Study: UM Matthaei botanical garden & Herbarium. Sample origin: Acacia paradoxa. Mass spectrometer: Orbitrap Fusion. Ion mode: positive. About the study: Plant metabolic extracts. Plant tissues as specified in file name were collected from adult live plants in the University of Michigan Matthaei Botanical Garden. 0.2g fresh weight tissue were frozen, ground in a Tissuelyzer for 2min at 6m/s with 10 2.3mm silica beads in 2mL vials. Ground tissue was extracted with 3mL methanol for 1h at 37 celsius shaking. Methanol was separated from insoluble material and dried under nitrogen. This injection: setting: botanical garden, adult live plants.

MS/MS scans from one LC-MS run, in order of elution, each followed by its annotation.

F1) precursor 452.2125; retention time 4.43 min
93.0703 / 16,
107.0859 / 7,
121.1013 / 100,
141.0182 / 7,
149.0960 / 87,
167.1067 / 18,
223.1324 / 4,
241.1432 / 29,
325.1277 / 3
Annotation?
Ion C19H34NO11+, likely [M+NH4]+ of C19H30O11; structure open.
Fragment ions: 93.0703: C7H9+; 107.0859: C8H11+; 141.0182: C6H5O4+; 149.0960: C10H13O+; 167.1067: C10H15O2+; 223.1324: C13H19O3+; 241.1432: C13H21O4+

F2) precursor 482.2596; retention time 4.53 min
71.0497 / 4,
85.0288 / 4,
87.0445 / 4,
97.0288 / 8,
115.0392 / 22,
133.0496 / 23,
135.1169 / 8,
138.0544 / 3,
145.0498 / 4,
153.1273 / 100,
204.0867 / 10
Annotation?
Ion C21H40NO11+, likely [M+NH4]+ of C21H36O11; structure open.
Fragment ions: 87.0445: C4H7O2+; 97.0288: C5H5O2+; 115.0392: C5H7O3+; 133.0496: C5H9O4+; 135.1169: C10H15+; 153.1273: C10H17O+; 204.0867: C8H14NO5+

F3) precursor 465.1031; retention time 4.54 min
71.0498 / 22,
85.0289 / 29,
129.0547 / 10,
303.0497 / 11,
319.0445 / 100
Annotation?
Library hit: Myricitrin; C21H20O12; [M+H]+; CC1OC(Oc2c(-c3cc(O)c(O)c(O)c3)oc3cc(O)cc(O)c3c2=O)C(O)C(O)C1O. A positional isomer or stereoisomer could give the same spectrum. Belongs to Phenylpropanoids and polyketides > Flavonoids.
Fragment ions: 71.0498: C4H7O+; 85.0289: C4H5O2+; 129.0547: C6H9O3+; 303.0497: C15H11O7+; 319.0445: C15H11O8+

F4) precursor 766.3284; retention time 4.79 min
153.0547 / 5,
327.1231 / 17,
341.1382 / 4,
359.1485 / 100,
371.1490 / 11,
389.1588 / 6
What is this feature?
Ion C37H52NO16+, likely [M+NH4]+ of C37H48O16; structure open. Likely class: 2-arylbenzofuran flavonoids.
Fragment ions: 153.0547: C8H9O3+; 327.1231: C19H19O5+; 359.1485: C20H23O6+; 371.1490: C21H23O6+; 389.1588: C21H25O7+

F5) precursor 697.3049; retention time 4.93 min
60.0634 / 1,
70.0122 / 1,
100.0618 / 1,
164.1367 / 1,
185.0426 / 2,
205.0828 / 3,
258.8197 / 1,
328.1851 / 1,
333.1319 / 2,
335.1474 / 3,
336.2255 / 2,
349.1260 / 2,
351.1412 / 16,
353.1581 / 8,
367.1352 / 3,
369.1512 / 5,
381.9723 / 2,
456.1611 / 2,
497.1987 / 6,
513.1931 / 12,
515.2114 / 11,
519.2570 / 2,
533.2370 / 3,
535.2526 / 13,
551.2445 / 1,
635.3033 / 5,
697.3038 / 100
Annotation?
Ion C32H50NaO15+, likely [M+Na]+ of C32H50O15; structure open.
Fragment ions: 185.0426: C6H10NaO5+; 333.1319: C16H22NaO6+; 335.1474: C16H24NaO6+; 349.1260: C16H22NaO7+; 351.1412: C16H24NaO7+; 353.1581: C16H26NaO7+; 367.1352: C25H19O3+; 497.1987: C22H34NaO11+; 513.1931: C22H34NaO12+; 519.2570: C26H40NaO9+; 533.2370: C26H38NaO10+; 535.2526: C26H40NaO10+; 635.3033: C31H48NaO12+ (loss of CH2O3); 697.3038: precursor

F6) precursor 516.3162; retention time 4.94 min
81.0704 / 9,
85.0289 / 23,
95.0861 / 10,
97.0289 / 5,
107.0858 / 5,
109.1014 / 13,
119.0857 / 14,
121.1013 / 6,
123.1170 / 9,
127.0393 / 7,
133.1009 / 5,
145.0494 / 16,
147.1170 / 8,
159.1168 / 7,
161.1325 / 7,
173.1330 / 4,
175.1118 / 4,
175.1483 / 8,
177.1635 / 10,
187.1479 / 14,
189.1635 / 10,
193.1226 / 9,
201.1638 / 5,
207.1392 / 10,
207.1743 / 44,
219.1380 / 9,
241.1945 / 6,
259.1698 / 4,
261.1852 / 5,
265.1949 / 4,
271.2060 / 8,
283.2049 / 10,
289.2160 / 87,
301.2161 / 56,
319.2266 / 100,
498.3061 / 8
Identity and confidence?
Ion C26H46NO9+, likely [M+NH4]+ of C26H42O9; structure open. Likely class: Prenol lipids.
Fragment ions: 81.0704: C6H9+; 85.0289: C4H5O2+; 95.0861: C7H11+; 97.0289: C5H5O2+; 107.0858: C8H11+; 109.1014: C8H13+; 119.0857: C9H11+; 123.1170: C9H15+; 127.0393: C6H7O3+; 133.1009: C10H13+; 145.0494: C6H9O4+; 147.1170: C11H15+; 159.1168: C12H15+; 161.1325: C12H17+; 175.1118: C12H15O+; 175.1483: C13H19+; 177.1635: C13H21+; 187.1479: C14H19+; 189.1635: C14H21+; 193.1226: C12H17O2+; 201.1638: C15H21+; 207.1392: C13H19O2+; 207.1743: C14H23O+; 219.1380: C14H19O2+; 241.1945: C18H25+; 259.1698: C17H23O2+; 261.1852: C17H25O2+; 265.1949: C20H25+; 271.2060: C19H27O+; 283.2049: C20H27O+; 289.2160: C19H29O2+; 319.2266: C20H31O3+; 498.3061: C26H44NO8+ (loss of H2O)

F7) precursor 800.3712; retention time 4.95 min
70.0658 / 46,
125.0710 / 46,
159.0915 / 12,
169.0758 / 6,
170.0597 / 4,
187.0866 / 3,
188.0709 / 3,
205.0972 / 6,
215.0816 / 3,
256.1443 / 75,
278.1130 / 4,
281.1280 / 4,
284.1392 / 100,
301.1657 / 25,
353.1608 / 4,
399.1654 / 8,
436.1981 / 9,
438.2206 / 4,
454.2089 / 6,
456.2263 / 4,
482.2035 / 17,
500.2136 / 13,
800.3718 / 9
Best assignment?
Ion C40H50N9O9+, likely [M+H]+ of C40H49N9O9; structure open.
Fragment ions: 70.0658: C4H8N+; 125.0710: C6H9N2O+; 159.0915: C10H11N2+; 169.0758: C11H9N2+; 205.0972: C11H13N2O2+; 256.1443: C15H18N3O+; 284.1392: C16H18N3O2+; 800.3718: precursor
Chance of each structure for C40H49N9O9 [M+H]+: CC(O)C(NC(=O)C(CC(=O)O)NC(=O)C(Cc1c[nH]c2ccccc12)NC(=O)C1CCCN1)C(=O)N1CCCC1C(=O)NC(Cc1c[nH]c2ccccc12)C(N)=O (in silico) (0.12); not listed (0.88)

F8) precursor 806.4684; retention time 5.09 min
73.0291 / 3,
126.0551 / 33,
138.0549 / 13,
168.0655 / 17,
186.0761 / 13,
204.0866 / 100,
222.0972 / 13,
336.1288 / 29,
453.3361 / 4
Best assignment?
Ion C43H68NO13+, likely [M+H]+ of C43H67NO13; structure open.
Fragment ions: 126.0551: C6H8NO2+; 138.0549: C7H8NO2+; 168.0655: C8H10NO3+; 186.0761: C8H12NO4+; 204.0866: C8H14NO5+; 222.0972: C8H16NO6+; 336.1288: C13H22NO9+

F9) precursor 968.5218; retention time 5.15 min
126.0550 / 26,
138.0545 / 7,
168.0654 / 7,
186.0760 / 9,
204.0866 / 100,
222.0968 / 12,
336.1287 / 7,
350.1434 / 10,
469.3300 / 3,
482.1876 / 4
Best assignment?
Ion formula C49H78NO18+; adduct and structure open.
Fragment ions: 126.0550: C6H8NO2+; 138.0545: C7H8NO2+; 168.0654: C8H10NO3+; 186.0760: C8H12NO4+; 204.0866: C8H14NO5+; 222.0968: C8H16NO6+; 336.1287: C13H22NO9+

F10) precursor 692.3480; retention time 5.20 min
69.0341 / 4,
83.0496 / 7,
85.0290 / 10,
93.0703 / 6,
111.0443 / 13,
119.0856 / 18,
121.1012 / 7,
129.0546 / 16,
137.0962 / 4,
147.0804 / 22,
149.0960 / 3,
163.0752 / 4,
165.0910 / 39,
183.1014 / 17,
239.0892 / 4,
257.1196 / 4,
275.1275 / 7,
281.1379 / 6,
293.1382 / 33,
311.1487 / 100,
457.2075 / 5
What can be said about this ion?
Ion C32H54NO15+, likely [M+NH4]+ of C32H50O15; structure open.
Fragment ions: 69.0341: C4H5O+; 83.0496: C5H7O+; 85.0290: C4H5O2+; 93.0703: C7H9+; 111.0443: C6H7O2+; 119.0856: C9H11+; 129.0546: C6H9O3+; 147.0804: C10H11O+; 165.0910: C10H13O2+; 183.1014: C10H15O3+; 275.1275: C16H19O4+; 281.1379: C15H21O5+; 293.1382: C16H21O5+; 311.1487: C16H23O6+; 457.2075: C22H33O10+

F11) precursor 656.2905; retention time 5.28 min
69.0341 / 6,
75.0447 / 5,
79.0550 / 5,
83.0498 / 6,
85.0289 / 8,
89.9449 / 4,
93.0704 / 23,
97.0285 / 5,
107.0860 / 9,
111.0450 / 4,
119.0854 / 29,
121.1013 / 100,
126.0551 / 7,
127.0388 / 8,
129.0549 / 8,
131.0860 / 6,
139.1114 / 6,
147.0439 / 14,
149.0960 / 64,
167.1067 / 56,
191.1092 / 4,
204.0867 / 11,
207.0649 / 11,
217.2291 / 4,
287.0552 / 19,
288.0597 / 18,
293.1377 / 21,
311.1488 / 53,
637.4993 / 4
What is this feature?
Ion C31H46NO14+, likely [M+NH4]+ of C31H42O14; structure open.
Fragment ions: 69.0341: C4H5O+; 75.0447: C3H7O2+; 79.0550: C6H7+; 83.0498: C5H7O+; 85.0289: C4H5O2+; 93.0704: C7H9+; 97.0285: C5H5O2+; 107.0860: C8H11+; 111.0450: C6H7O2+; 119.0854: C9H11+; 127.0388: C6H7O3+; 129.0549: C6H9O3+; 131.0860: C10H11+; 139.1114: C9H15O+; 147.0439: C9H7O2+; 149.0960: C10H13O+; 167.1067: C10H15O2+; 204.0867: C8H14NO5+; 207.0649: C11H11O4+; 287.0552: C15H11O6+; 293.1377: C16H21O5+; 311.1488: C16H23O6+

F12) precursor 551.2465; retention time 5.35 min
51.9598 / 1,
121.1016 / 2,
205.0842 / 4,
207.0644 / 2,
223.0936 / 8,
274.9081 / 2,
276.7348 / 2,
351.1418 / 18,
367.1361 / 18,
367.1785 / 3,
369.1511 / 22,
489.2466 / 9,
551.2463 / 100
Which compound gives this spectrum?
Ion C26H40NaO11+, likely [M+Na]+ of C26H40O11; structure open.
Fragment ions: 205.0842: C10H14NaO3+; 207.0644: C9H12NaO4+; 223.0936: C10H16NaO4+; 351.1418: C16H24NaO7+; 367.1361: C16H24NaO8+; 369.1511: C16H26NaO8+; 489.2466: C25H38NaO8+ (loss of CH2O3); 551.2463: precursor

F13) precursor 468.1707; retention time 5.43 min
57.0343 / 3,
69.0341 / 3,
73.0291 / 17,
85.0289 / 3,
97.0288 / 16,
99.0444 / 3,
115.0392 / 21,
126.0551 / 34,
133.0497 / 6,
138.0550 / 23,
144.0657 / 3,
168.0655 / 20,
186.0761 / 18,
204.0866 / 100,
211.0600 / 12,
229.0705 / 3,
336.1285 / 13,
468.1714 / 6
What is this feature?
Ion formula C18H30NO13+; adduct and structure open. Likely class: Organooxygen compounds.
Fragment ions: 73.0291: C3H5O2+; 97.0288: C5H5O2+; 115.0392: C5H7O3+; 126.0551: C6H8NO2+; 133.0497: C5H9O4+; 138.0550: C7H8NO2+; 168.0655: C8H10NO3+; 186.0761: C8H12NO4+; 204.0866: C8H14NO5+; 211.0600: C10H11O5+; 336.1285: C13H22NO9+; 468.1714: precursor

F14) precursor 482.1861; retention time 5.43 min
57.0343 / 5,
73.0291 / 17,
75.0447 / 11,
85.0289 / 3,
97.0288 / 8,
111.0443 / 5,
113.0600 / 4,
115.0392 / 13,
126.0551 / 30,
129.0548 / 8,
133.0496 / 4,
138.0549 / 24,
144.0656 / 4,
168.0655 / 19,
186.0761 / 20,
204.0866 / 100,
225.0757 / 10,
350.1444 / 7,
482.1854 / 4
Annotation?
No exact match. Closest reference: Glycan Le-A Trisaccharide, CC(=O)NC1C(O)OC(CO)C(OC2OC(C)C(O)C(O)C2O)C1OC1OC(CO)C(O)C(O)C1O ([M+H-H2O]+ 512.1974), shifted by -30.0106 (-CH2O). Ion formula C19H32NO13+. Treat the relationship as a lead only.
Fragment ions: 97.0288: C5H5O2+; 111.0443: C6H7O2+; 115.0392: C5H7O3+; 126.0551: C6H8NO2+; 138.0549: C7H8NO2+; 144.0656: C6H10NO3+; 168.0655: C8H10NO3+; 186.0761: C8H12NO4+; 204.0866: C8H14NO5+; 482.1854: precursor

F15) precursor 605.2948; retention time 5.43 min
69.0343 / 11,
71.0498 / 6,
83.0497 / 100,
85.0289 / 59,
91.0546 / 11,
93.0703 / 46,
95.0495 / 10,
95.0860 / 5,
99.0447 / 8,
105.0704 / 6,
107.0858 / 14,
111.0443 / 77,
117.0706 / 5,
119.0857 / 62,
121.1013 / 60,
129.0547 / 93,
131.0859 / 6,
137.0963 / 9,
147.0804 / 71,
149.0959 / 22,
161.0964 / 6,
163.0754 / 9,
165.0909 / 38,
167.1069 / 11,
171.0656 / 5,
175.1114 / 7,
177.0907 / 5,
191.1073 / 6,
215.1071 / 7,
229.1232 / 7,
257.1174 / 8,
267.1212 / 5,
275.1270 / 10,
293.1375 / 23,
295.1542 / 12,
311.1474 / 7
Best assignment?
Ion formula C32H45O11+; adduct and structure open.
Fragment ions: 69.0343: C4H5O+; 71.0498: C4H7O+; 83.0497: C5H7O+; 85.0289: C4H5O2+; 91.0546: C7H7+; 93.0703: C7H9+; 95.0495: C6H7O+; 95.0860: C7H11+; 99.0447: C5H7O2+; 105.0704: C8H9+; 107.0858: C8H11+; 111.0443: C6H7O2+; 117.0706: C9H9+; 119.0857: C9H11+; 129.0547: C6H9O3+; 131.0859: C10H11+; 137.0963: C9H13O+; 147.0804: C10H11O+; 149.0959: C10H13O+; 161.0964: C11H13O+; 163.0754: C10H11O2+; 165.0909: C10H13O2+; 167.1069: C10H15O2+; 171.0656: C8H11O4+; 175.1114: C12H15O+; 177.0907: C11H13O2+; 191.1073: C12H15O2+; 215.1071: C14H15O2+; 229.1232: C15H17O2+; 257.1174: C16H17O3+; 295.1542: C16H23O5+

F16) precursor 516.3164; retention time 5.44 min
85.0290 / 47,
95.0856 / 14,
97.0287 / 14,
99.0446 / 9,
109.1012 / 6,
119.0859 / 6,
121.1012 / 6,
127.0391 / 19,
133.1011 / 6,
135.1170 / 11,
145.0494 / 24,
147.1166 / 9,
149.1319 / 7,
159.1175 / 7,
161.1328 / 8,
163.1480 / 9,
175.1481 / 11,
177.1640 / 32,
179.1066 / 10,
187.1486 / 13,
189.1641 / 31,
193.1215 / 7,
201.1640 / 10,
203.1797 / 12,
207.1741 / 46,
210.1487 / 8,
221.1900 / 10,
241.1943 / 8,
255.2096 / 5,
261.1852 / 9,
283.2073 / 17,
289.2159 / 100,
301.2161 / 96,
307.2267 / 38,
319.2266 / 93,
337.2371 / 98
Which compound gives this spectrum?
Ion C26H46NO9+, likely [M+NH4]+ of C26H42O9; structure open. Likely class: Prenol lipids.
Fragment ions: 85.0290: C4H5O2+; 95.0856: C7H11+; 97.0287: C5H5O2+; 99.0446: C5H7O2+; 109.1012: C8H13+; 119.0859: C9H11+; 127.0391: C6H7O3+; 133.1011: C10H13+; 135.1170: C10H15+; 145.0494: C6H9O4+; 147.1166: C11H15+; 149.1319: C11H17+; 159.1175: C12H15+; 161.1328: C12H17+; 163.1480: C12H19+; 175.1481: C13H19+; 177.1640: C13H21+; 179.1066: C11H15O2+; 187.1486: C14H19+; 189.1641: C14H21+; 201.1640: C15H21+; 203.1797: C15H23+; 207.1741: C14H23O+; 210.1487: C12H20NO2+; 221.1900: C15H25O+; 261.1852: C17H25O2+; 283.2073: C20H27O+; 289.2159: C19H29O2+; 307.2267: C19H31O3+; 319.2266: C20H31O3+; 337.2371: C20H33O4+

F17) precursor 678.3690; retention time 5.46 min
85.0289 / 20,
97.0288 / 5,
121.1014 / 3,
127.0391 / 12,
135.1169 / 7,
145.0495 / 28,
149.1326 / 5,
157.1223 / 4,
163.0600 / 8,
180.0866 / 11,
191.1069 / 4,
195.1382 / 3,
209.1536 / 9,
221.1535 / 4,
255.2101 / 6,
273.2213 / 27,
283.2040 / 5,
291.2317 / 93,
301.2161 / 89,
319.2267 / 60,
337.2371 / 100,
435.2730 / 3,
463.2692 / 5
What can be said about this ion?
Ion C32H56NO14+, likely [M+NH4]+ of C32H52O14; structure open. Likely class: Prenol lipids.
Fragment ions: 85.0289: C4H5O2+; 97.0288: C5H5O2+; 127.0391: C6H7O3+; 135.1169: C10H15+; 145.0495: C6H9O4+; 149.1326: C11H17+; 157.1223: C9H17O2+; 163.0600: C6H11O5+; 180.0866: C6H14NO5+; 191.1069: C12H15O2+; 209.1536: C13H21O2+; 221.1535: C14H21O2+; 255.2101: C19H27+; 273.2213: C19H29O+; 291.2317: C19H31O2+; 301.2161: C20H29O2+; 319.2267: C20H31O3+; 337.2371: C20H33O4+

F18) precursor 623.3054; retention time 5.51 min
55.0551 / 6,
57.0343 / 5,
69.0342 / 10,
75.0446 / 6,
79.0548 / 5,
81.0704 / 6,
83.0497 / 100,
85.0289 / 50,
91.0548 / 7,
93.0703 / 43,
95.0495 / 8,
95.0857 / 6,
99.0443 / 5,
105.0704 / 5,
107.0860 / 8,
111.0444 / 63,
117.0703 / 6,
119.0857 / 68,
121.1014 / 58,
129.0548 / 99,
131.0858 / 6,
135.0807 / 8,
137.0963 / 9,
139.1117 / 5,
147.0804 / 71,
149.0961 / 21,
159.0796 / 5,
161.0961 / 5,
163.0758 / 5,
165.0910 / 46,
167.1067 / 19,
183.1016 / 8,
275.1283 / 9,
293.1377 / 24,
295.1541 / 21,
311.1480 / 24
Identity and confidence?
Ion formula C32H47O12+; adduct and structure open.
Fragment ions: 55.0551: C4H7+; 57.0343: C3H5O+; 69.0342: C4H5O+; 75.0446: C3H7O2+; 79.0548: C6H7+; 81.0704: C6H9+; 83.0497: C5H7O+; 85.0289: C4H5O2+; 91.0548: C7H7+; 93.0703: C7H9+; 95.0495: C6H7O+; 95.0857: C7H11+; 99.0443: C5H7O2+; 105.0704: C8H9+; 107.0860: C8H11+; 111.0444: C6H7O2+; 117.0703: C9H9+; 119.0857: C9H11+; 129.0548: C6H9O3+; 131.0858: C10H11+; 135.0807: C9H11O+; 137.0963: C9H13O+; 139.1117: C9H15O+; 147.0804: C10H11O+; 149.0961: C10H13O+; 161.0961: C11H13O+; 163.0758: C10H11O2+; 165.0910: C10H13O2+; 167.1067: C10H15O2+; 183.1016: C10H15O3+; 275.1283: C16H19O4+; 293.1377: C16H21O5+; 295.1541: C16H23O5+
